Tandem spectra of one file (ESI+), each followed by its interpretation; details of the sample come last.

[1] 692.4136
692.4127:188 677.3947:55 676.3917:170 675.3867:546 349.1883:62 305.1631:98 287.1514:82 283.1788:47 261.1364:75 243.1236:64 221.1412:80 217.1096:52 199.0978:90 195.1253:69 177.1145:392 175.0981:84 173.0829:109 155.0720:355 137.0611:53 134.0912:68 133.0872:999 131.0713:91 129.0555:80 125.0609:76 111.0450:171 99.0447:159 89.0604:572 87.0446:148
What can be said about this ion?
Likely formula C30H58O16 ([M+NH4]+, ion C30H62NO16+). (p = 0.92). Elutes at 3.4 min.
Possible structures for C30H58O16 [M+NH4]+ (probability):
  OCCOCCOCCOCCOCCOCCOC1COC2C(OCCOCCOCCOCCOCCOCCO)COC12 (in silico), p=8%
  O=C(O)CCCCC(=O)OCCOCCOCCOCCOCCOCCOCCOCCOCCOCCOCCOCCO, p=4%
  O=C(CCCCC(=O)OCCOCCOCCOCCOCCOCCO)OCCOCCOCCOCCOCCOCCO (in silico), p=3%
  not listed, p=85%
Peak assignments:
  m/z 87.0446 C4H7O2+
  m/z 89.0604 C4H9O2+
  m/z 99.0447 C5H7O2+
  m/z 111.0450 C6H7O2+
  m/z 125.0609 C7H9O2+
  m/z 129.0555 C6H9O3+
  m/z 131.0713 C6H11O3+
  m/z 133.0872 C6H13O3+
  m/z 137.0611 C8H9O2+
  m/z 155.0720 C8H11O3+
  m/z 173.0829 C8H13O4+
  m/z 175.0981 C8H15O4+
  m/z 177.1145 C8H17O4+
  m/z 195.1253 C8H19O5+
  m/z 199.0978 C10H15O4+
  m/z 217.1096 C10H17O5+
  m/z 221.1412 C10H21O5+
  m/z 243.1236 C12H19O5+
  m/z 261.1364 C12H21O6+
  m/z 287.1514 C14H23O6+
  m/z 349.1883 C16H29O8+
  m/z 675.3867 C30H59O16+ (NH3 lost)
  m/z 692.4127 C30H62NO16+ (precursor)

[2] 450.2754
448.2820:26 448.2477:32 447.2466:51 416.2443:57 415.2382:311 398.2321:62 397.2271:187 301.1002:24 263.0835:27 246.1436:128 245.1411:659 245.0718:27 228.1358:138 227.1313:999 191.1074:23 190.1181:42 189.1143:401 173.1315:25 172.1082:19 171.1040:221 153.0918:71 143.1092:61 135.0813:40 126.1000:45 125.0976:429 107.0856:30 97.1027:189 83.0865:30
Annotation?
The ion is C21H40NO9+. Class: Glycerolipids. (p = 1.00). Elutes at 4.9 min.
Peak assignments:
  m/z 97.1027 C7H13+
  m/z 125.0976 C8H13O+
  m/z 135.0813 C9H11O+
  m/z 143.1092 C8H15O2+
  m/z 153.0918 C9H13O2+
  m/z 171.1040 C9H15O3+
  m/z 189.1143 C9H17O4+
  m/z 245.1411 C12H21O5+
  m/z 397.2271 C21H33O7+ (2 H2O + NH3 lost)
  m/z 415.2382 C21H35O8+ (H2O + NH3 lost)

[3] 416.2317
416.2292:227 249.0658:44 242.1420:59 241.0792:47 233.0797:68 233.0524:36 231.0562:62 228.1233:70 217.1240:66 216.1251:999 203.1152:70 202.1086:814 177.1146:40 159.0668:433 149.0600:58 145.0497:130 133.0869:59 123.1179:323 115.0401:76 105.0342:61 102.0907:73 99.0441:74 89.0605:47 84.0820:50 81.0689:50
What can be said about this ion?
Likely formula C20H33NO8 ([M+H]+, ion C20H34NO8+). (p = 0.95). Elutes at 3.0 min.
Peak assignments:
  m/z 81.0689 C6H9+
  m/z 84.0820 C5H10N+
  m/z 89.0605 C4H9O2+
  m/z 99.0441 C5H7O2+
  m/z 102.0907 C5H12NO+
  m/z 105.0342 C7H5O+
  m/z 115.0401 C5H7O3+
  m/z 123.1179 C9H15+
  m/z 133.0869 C6H13O3+
  m/z 145.0497 C6H9O4+
  m/z 149.0600 C9H9O2+
  m/z 159.0668 C7H11O4+
  m/z 202.1086 C9H16NO4+
  m/z 216.1251 C10H18NO4+
  m/z 217.1240 C14H17O2+
  m/z 228.1233 C11H18NO4+
  m/z 242.1420 C12H20NO4+
  m/z 416.2292 C20H34NO8+ (precursor)

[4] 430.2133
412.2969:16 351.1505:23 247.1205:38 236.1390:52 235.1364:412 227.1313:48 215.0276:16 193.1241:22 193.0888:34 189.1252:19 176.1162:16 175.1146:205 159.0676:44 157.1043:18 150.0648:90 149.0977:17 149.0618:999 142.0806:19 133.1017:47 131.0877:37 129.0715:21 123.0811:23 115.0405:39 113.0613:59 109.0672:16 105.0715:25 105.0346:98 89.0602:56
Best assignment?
The ion is C20H32NO9+. Class: Benzene and substituted derivatives. (p = 0.92). Elutes at 4.8 min.
Peak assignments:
  m/z 89.0602 C4H9O2+
  m/z 105.0346 C7H5O+
  m/z 113.0613 C6H9O2+
  m/z 133.1017 C10H13+
  m/z 149.0618 C9H9O2+
  m/z 159.0676 C7H11O4+

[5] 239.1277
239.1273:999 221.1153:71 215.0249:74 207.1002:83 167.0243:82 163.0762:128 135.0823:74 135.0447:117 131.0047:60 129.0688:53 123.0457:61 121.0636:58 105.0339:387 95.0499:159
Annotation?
Ion formula probably C13H19O4+. (p = 0.63). Elutes at 2.9 min.
Peak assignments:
  m/z 95.0499 C6H7O+
  m/z 105.0339 C7H5O+
  m/z 121.0636 C8H9O+
  m/z 123.0457 C7H7O2+
  m/z 129.0688 C10H9+
  m/z 135.0447 C8H7O2+
  m/z 135.0823 C9H11O+
  m/z 163.0762 C10H11O2+ (C3H8O2 lost)
  m/z 207.1002 C12H15O3+ (CH4O lost)
  m/z 239.1273 C13H19O4+ (precursor)

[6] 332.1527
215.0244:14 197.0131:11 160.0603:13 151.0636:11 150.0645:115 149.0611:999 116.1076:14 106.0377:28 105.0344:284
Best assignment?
Best structure, with high confidence: Diethylene glycol dibenzoate, O=C(OCCOCCOC(=O)c1ccccc1)c1ccccc1 (C18H18O5, [M+NH4]+). Class: Benzene and substituted derivatives. (p = 0.97). Elutes at 2.9 min.
Possible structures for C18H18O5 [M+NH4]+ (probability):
  Diethylene glycol dibenzoate, O=C(OCCOCCOC(=O)c1ccccc1)c1ccccc1, p=97%
  not listed, p=3%
Peak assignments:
  m/z 105.0344 C7H5O+ benzoyl
  m/z 149.0611 C9H9O2+

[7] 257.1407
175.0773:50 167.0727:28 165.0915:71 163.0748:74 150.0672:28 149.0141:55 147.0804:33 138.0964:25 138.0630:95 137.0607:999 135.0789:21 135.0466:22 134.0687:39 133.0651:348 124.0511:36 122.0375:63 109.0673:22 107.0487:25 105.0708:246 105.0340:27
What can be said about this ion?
Likely formula C13H20O5 ([M+H]+, ion C13H21O5+). Class: Phenol ethers. (p = 0.95). Elutes at 2.6 min.
Possible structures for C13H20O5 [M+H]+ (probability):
  2-[4-(3-Hydroxypropyl)-2-methoxyphenoxy]-1,3-propanediol, COc1cc(CCCO)ccc1OC(CO)CO, p=22%
  not listed, p=78%
Peak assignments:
  m/z 105.0708 C8H9+
  m/z 133.0651 C9H9O+
  m/z 137.0607 C8H9O2+
  m/z 163.0748 C10H11O2+ (C3H10O3 lost)
  m/z 165.0915 C10H13O2+ (C3H8O3 lost)
  m/z 175.0773 C11H11O2+ (C2H10O3 lost)

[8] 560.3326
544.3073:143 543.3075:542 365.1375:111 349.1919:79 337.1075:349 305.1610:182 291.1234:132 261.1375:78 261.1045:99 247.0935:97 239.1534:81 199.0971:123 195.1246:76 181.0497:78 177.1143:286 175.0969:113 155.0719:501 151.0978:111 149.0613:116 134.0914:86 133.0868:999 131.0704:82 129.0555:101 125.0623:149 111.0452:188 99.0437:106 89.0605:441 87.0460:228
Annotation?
Likely formula C24H46O13 ([M+NH4]+, ion C24H50NO13+). (p = 0.95). Elutes at 3.2 min.
Peak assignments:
  m/z 87.0460 C4H7O2+
  m/z 89.0605 C4H9O2+
  m/z 99.0437 C5H7O2+
  m/z 111.0452 C6H7O2+
  m/z 129.0555 C6H9O3+
  m/z 131.0704 C6H11O3+
  m/z 133.0868 C6H13O3+
  m/z 149.0613 C9H9O2+
  m/z 151.0978 C6H15O4+
  m/z 155.0719 C8H11O3+
  m/z 175.0969 C8H15O4+
  m/z 177.1143 C8H17O4+
  m/z 181.0497 C9H9O4+
  m/z 195.1246 C8H19O5+
  m/z 199.0971 C10H15O4+
  m/z 291.1234 C16H19O5+
  m/z 305.1610 C14H25O7+
  m/z 543.3075 C24H47O13+ (NH3 lost)

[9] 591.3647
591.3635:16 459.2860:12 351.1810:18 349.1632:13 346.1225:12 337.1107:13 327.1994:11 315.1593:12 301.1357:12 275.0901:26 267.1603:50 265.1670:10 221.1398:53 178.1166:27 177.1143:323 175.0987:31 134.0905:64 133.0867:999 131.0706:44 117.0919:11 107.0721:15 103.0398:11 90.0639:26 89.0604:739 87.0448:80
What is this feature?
Best structure, with high confidence: HO-PEG13-OH, OCCOCCOCCOCCOCCOCCOCCOCCOCCOCCOCCOCCOCCO (C26H54O14, [M+H]+). Class: Organooxygen compounds. (p = 0.95). Elutes at 3.4 min.
Possible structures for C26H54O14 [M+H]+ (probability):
  HO-PEG13-OH, OCCOCCOCCOCCOCCOCCOCCOCCOCCOCCOCCOCCOCCO, p=95%
  not listed, p=5%
Peak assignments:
  m/z 87.0448 C4H7O2+
  m/z 89.0604 C4H9O2+
  m/z 131.0706 C6H11O3+
  m/z 133.0867 C6H13O3+
  m/z 177.1143 C8H17O4+
  m/z 221.1398 C10H21O5+
  m/z 267.1603 C15H23O4+
  m/z 591.3635 C26H55O14+ (precursor)

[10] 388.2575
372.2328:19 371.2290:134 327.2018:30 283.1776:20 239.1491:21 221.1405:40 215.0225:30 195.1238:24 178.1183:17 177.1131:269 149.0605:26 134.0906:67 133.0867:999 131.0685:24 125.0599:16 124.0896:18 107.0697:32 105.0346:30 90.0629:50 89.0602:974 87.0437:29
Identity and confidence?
Best structure, with high confidence: Octaethylene glycol, OCCOCCOCCOCCOCCOCCOCCOCCO (C16H34O9, [M+NH4]+). Class: Organooxygen compounds. (p = 0.93). Elutes at 2.8 min.
Possible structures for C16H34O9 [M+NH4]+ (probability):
  Octaethylene glycol, OCCOCCOCCOCCOCCOCCOCCOCCO, p=93%
  not listed, p=7%
Peak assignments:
  m/z 89.0602 C4H9O2+
  m/z 133.0867 C6H13O3+
  m/z 177.1131 C8H17O4+
  m/z 371.2290 C16H35O9+ (NH3 lost)

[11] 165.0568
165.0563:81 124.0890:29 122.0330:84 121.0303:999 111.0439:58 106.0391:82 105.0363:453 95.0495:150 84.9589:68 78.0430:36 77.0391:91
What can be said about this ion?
The ion is C9H9O3+. (p = 1.00). Elutes at 5.1 min.
Peak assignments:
  m/z 77.0391 C6H5+ (C3H4O3 lost)
  m/z 95.0495 C6H7O+ (C3H2O2 lost)
  m/z 111.0439 C6H7O2+ (C3H2O lost)
  m/z 121.0303 C7H5O2+ (C2H4O lost)
  m/z 165.0563 C9H9O3+ (precursor)

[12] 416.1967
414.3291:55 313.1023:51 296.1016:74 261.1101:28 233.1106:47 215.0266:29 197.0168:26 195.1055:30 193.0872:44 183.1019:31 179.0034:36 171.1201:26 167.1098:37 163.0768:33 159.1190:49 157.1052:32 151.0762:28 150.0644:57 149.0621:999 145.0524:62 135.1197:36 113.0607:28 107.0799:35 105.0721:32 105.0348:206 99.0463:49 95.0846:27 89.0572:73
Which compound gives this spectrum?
Likely formula C19H26O9 ([M+NH4]+, ion C19H30NO9+). Class: Benzene and substituted derivatives. (p = 0.92). Elutes at 4.5 min.
Possible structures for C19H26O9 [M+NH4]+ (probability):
  O=C(CCC(=O)OCCOCCOC(=O)c1ccccc1)OCCOCCO (in silico), p=21%
  not listed, p=79%
Peak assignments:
  m/z 99.0463 C5H7O2+
  m/z 105.0348 C7H5O+
  m/z 149.0621 C9H9O2+
  m/z 159.1190 C12H15+
  m/z 193.0872 C11H13O3+
  m/z 296.1016 C10H18NO9+

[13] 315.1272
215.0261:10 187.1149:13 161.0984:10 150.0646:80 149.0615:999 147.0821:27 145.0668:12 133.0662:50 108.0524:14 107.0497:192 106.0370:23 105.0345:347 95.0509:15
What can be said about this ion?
Best structure, with high confidence: Diethylene glycol dibenzoate, O=C(OCCOCCOC(=O)c1ccccc1)c1ccccc1 (C18H18O5, [M+H]+). Class: Benzene and substituted derivatives. (p = 0.91). Elutes at 3.9 min.
Possible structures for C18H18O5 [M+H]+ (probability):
  Diethylene glycol dibenzoate, O=C(OCCOCCOC(=O)c1ccccc1)c1ccccc1, p=91%
  not listed, p=9%
Peak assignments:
  m/z 105.0345 C7H5O+ benzoyl
  m/z 107.0497 C7H7O+
  m/z 133.0662 C9H9O+
  m/z 149.0615 C9H9O2+

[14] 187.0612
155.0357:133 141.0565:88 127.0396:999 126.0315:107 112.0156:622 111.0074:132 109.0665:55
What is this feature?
Likely formula C8H10O5 ([M+H]+, ion C8H11O5+). (p = 0.99). Elutes at 1.8 min.
Possible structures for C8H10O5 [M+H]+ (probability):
  COC1=CC(=O)C(OC)(OC)C1=O (in silico), p=7%
  methyl 3,4-dimethoxyfuran-2-carboxylate, COC(=O)c1occ(OC)c1OC, p=6%
  Kjellmanianone, COC(=O)C1(O)CC(OC)=CC1=O, p=5%
  COC1=CC(=O)C(O)C(OC)C1=O (in silico), p=3%
  not listed, p=79%
Peak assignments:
  m/z 109.0665 C7H9O+ (CH2O4 lost)
  m/z 111.0074 C5H3O3+ (C3H8O2 lost)
  m/z 127.0396 C6H7O3+ (C2H4O2 lost)
  m/z 141.0565 C7H9O3+ (CH2O2 lost)
  m/z 155.0357 C7H7O4+ (CH4O lost)

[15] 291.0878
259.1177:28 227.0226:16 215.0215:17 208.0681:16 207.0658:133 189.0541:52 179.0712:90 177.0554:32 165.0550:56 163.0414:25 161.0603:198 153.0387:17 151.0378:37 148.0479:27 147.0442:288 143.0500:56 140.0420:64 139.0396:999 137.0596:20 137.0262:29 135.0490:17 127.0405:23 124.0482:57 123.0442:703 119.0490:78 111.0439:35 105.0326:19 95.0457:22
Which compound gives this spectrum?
[M+H]+ of epicatechin (C15H14O6); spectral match. Oc1cc(O)c2c(c1)OC(c1ccc(O)c(O)c1)C(O)C2 Ambiguous: 3`,4,4`,5,7-Pentahydroxyflavan (Oc1cc(O)c2c(c1)OC(c1ccc(O)c(O)c1)CC2O) fits too. (Phenylpropanoids and polyketides > Flavonoids). Elutes at 1.4 min.
Peak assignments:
  m/z 111.0439 C6H7O2+
  m/z 119.0490 C8H7O+
  m/z 123.0442 C7H7O2+
  m/z 127.0405 C6H7O3+
  m/z 139.0396 C7H7O3+
  m/z 143.0500 C10H7O+
  m/z 147.0442 C9H7O2+
  m/z 151.0378 C8H7O3+
  m/z 161.0603 C10H9O2+
  m/z 163.0414 C9H7O3+
  m/z 165.0550 C9H9O3+
  m/z 177.0554 C10H9O3+
  m/z 179.0712 C10H11O3+
  m/z 189.0541 C11H9O3+
  m/z 207.0658 C11H11O4+ (C4H4O2 lost)

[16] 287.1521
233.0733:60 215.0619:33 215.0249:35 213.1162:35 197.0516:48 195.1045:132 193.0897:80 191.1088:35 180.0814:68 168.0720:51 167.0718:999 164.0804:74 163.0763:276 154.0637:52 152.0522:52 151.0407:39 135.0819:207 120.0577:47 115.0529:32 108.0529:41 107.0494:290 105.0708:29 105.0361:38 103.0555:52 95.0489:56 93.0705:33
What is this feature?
Likely formula C14H22O6 ([M+H]+, ion C14H23O6+). (p = 0.93). Elutes at 2.8 min.
Possible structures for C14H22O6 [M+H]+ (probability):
  COc1cc(CCCO)cc(OC)c1OC(CO)CO, p=28%
  not listed, p=72%
Peak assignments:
  m/z 95.0489 C6H7O+
  m/z 103.0555 C8H7+
  m/z 107.0494 C7H7O+
  m/z 135.0819 C9H11O+
  m/z 167.0718 C9H11O3+
  m/z 195.1045 C11H15O3+ (C3H8O3 lost)

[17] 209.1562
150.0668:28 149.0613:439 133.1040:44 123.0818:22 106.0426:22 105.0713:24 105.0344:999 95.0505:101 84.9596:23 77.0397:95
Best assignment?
The ion is C13H21O2+. (p = 0.99). Elutes at 4.7 min.
Peak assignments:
  m/z 77.0397 C6H5+
  m/z 95.0505 C6H7O+
  m/z 105.0344 C7H5O+

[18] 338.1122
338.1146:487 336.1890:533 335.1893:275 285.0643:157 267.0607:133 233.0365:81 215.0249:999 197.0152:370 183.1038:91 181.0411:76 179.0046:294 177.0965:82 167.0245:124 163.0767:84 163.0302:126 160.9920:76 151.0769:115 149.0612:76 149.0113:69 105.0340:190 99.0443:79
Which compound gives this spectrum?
Not annotated. Elutes at 3.9 min.

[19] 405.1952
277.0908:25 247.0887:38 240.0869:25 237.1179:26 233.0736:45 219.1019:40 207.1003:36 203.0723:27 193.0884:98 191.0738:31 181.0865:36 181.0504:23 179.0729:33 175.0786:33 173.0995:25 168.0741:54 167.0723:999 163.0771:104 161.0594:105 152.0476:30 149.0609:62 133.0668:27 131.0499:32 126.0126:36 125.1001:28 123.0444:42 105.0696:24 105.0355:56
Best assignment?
The ion is C22H29O7+. (p = 1.00). Elutes at 3.5 min.
Peak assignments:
  m/z 105.0355 C7H5O+
  m/z 123.0444 C7H7O2+
  m/z 149.0609 C9H9O2+
  m/z 161.0594 C10H9O2+
  m/z 163.0771 C10H11O2+
  m/z 167.0723 C9H11O3+
  m/z 193.0884 C11H13O3+

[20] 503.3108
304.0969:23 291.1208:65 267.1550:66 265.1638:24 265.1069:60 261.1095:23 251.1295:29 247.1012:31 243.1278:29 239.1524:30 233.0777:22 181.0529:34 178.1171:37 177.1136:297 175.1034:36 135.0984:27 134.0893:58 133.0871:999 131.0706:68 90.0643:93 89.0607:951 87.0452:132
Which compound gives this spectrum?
Neutral formula C22H46O12 ([M+H]+); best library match undecaethylene glycol, SMILES OCCOCCOCCOCCOCCOCCOCCOCCOCCOCCOCCO. Elutes at 3.2 min.
Peak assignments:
  m/z 87.0452 C4H7O2+
  m/z 89.0607 C4H9O2+
  m/z 131.0706 C6H11O3+
  m/z 133.0871 C6H13O3+
  m/z 177.1136 C8H17O4+
  m/z 239.1524 C10H23O6+
  m/z 265.1638 C12H25O6+

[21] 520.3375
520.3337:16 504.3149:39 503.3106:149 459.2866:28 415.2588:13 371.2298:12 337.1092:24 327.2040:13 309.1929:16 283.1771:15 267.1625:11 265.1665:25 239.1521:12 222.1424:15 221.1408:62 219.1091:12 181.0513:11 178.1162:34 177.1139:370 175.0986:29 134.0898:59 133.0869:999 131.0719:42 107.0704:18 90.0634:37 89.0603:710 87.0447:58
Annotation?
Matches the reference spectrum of undecaethylene glycol. Formula C22H46O12, ion [M+NH4]+, structure OCCOCCOCCOCCOCCOCCOCCOCCOCCOCCOCCO. Class: Organic oxygen compounds > Organooxygen compounds. Elutes at 3.2 min.
Peak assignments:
  m/z 87.0447 C4H7O2+
  m/z 89.0603 C4H9O2+
  m/z 131.0719 C6H11O3+
  m/z 133.0869 C6H13O3+
  m/z 175.0986 C8H15O4+
  m/z 177.1139 C8H17O4+
  m/z 221.1408 C10H21O5+
  m/z 503.3106 C22H47O12+ (NH3 lost)
  m/z 520.3337 C22H50NO12+ (precursor)

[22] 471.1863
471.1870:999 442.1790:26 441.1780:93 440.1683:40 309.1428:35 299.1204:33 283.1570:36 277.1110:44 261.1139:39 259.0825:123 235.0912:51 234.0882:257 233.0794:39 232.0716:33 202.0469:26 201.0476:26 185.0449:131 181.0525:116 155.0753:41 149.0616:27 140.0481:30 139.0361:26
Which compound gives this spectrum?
Likely formula C20H32O11 ([M+Na]+, ion C20H32NaO11+). (p = 0.95). Elutes at 2.8 min.
Possible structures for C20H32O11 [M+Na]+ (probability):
  COc1cc(CCCO)cc(OC)c1OC(CO)COC1OC(CO)C(O)C(O)C1O (in silico), p=16%
  COc1cc(OC(CO)COC2OC(CO)C(O)C(O)C2O)c(OC)cc1CCCO, p=8%
  not listed, p=76%
Peak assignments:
  m/z 139.0361 C5H8NaO3+
  m/z 149.0616 C9H9O2+
  m/z 261.1139 C13H18NaO4+
  m/z 283.1570 C15H23O5+
  m/z 441.1780 C19H30NaO10+ (CH2O lost)
  m/z 471.1870 C20H32NaO11+ (precursor)

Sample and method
Organism: Homo sapiens
MS platform: maXis
Preparation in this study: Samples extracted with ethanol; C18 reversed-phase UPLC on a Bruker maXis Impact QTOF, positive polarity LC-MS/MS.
Sample: material: feces; clinical group: healthy late preterm infant; method: C18 RP-UPLC maXis Impact positive mode
MassIVE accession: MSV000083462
